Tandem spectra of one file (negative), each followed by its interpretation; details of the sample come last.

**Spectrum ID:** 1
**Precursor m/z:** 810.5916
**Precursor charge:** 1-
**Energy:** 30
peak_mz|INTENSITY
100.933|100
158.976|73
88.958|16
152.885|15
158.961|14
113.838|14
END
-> Not annotated. Retention 18.4 min.

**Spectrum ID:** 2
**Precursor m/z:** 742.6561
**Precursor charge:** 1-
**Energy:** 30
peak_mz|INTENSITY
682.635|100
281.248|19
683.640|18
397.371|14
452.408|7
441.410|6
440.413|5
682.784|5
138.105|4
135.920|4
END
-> Lipid Cer 42:0;O4 (C42H85NO5, [M+CH3COO]-); chains and positions are not fixed. Confidence 0.97. Retention 18.5 min.

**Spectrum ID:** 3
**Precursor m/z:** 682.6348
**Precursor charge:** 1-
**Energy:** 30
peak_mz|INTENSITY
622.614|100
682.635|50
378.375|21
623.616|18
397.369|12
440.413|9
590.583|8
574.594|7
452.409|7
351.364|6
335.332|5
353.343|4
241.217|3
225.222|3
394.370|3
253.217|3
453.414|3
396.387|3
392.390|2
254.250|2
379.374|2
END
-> Composition C42H84NO5-; not identified further. Class: Sphingolipids. Confidence 1.00. Retention 18.5 min.

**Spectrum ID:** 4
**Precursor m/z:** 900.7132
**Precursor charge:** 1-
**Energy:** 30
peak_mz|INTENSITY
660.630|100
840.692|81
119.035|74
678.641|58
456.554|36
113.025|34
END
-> Ion C51H98NO11-, likely [M+CH3COO]- of C49H95NO9; structure open. Confidence 0.95. Retention 18.5 min.

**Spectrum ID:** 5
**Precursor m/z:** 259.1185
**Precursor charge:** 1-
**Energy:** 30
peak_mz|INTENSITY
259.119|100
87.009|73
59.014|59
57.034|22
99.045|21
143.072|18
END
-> Composition C12H19O6-; not identified further. Confidence 1.00. Retention 18.5 min.

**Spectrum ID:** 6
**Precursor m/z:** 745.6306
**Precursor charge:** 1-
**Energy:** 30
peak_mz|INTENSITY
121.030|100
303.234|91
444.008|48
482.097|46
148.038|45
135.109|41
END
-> Unassigned. Retention 18.5 min.

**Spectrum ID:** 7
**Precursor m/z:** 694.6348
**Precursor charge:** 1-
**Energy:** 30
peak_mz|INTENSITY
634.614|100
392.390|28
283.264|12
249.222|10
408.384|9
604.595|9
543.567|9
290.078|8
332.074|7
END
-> Composition C43H84NO5-; not identified further. Confidence 1.00. Retention 18.5 min.

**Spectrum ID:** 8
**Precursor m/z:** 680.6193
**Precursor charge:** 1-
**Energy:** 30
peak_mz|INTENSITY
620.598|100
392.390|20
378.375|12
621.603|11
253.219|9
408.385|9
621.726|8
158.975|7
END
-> Composition C42H82NO5-; not identified further. Confidence 0.99. Retention 18.5 min.

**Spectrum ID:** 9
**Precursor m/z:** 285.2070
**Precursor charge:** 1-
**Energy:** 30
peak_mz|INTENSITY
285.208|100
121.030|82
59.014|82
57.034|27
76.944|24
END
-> Composition C16H29O4-; not identified further. Confidence 0.95. Retention 18.5 min.

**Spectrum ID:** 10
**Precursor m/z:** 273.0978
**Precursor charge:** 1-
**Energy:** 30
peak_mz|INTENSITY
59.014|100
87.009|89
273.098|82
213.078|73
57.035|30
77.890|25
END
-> Composition C12H17O7-; not identified further. Confidence 0.99. Retention 18.5 min.

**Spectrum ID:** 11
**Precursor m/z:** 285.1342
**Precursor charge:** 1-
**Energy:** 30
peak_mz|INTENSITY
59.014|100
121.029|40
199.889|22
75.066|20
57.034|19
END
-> Composition C14H21O6-; not identified further. Confidence 0.90. Retention 18.5 min.

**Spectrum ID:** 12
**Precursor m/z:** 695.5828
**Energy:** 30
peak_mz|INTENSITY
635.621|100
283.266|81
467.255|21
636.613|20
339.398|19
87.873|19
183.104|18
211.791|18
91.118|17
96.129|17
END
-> No confident match or formula. Retention 18.5 min.

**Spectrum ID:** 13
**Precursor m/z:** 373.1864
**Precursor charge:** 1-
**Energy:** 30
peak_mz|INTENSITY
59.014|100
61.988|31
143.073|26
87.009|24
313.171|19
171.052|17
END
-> Composition C18H29O8-; not identified further. Confidence 0.98. Retention 18.5 min.

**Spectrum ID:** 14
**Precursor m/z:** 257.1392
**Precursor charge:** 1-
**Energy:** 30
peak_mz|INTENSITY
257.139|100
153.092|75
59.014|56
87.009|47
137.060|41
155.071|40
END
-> Composition C13H21O5-; not identified further. Confidence 0.94. Retention 18.5 min.

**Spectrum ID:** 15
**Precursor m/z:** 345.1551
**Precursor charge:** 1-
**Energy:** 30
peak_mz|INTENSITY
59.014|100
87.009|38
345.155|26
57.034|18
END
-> Composition C16H25O8-; not identified further. Confidence 0.97. Retention 18.5 min.

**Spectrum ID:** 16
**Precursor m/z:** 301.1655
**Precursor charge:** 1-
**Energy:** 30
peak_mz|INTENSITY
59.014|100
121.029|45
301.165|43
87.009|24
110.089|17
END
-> Composition C15H25O6-; not identified further. Confidence 0.97. Retention 18.5 min.

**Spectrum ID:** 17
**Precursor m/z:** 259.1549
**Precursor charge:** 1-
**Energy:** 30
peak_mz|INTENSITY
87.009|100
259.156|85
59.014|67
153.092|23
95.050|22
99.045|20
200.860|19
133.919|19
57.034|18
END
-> Composition C13H23O5-; not identified further. Confidence 0.99. Retention 18.5 min.

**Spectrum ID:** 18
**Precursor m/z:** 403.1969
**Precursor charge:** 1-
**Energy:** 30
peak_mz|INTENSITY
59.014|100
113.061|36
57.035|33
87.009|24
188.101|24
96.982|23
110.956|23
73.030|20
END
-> Composition C19H31O9-; not identified further. Confidence 0.96. Retention 18.5 min.

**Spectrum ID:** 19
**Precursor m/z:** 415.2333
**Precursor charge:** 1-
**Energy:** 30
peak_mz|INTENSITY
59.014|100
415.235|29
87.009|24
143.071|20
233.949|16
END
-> Composition C21H35O8-; not identified further. Confidence 0.98. Retention 18.5 min.

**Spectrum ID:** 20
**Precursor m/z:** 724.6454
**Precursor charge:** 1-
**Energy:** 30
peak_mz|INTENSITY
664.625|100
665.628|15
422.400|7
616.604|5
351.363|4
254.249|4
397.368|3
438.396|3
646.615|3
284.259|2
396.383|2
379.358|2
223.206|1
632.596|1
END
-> Composition C44H86NO6-; not identified further. Confidence 1.00. Retention 18.5 min.

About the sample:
Sample origin: Caenorhabditis elegans
Acquired on: Thermo Orbitrap ID-X Tribrid
Sample metadata: method: negative mode lipidomics, C18; time: day 1 adult; genotype: wild type; medium: NGM plates with OP50, 51 mM NaCl; material: whole worms (day 1 adults); chromatography: Reversed phase; Thermo Accucore Vanquish C18+ UHPLC (100 x 2.1mm, 1.5um)
Dataset: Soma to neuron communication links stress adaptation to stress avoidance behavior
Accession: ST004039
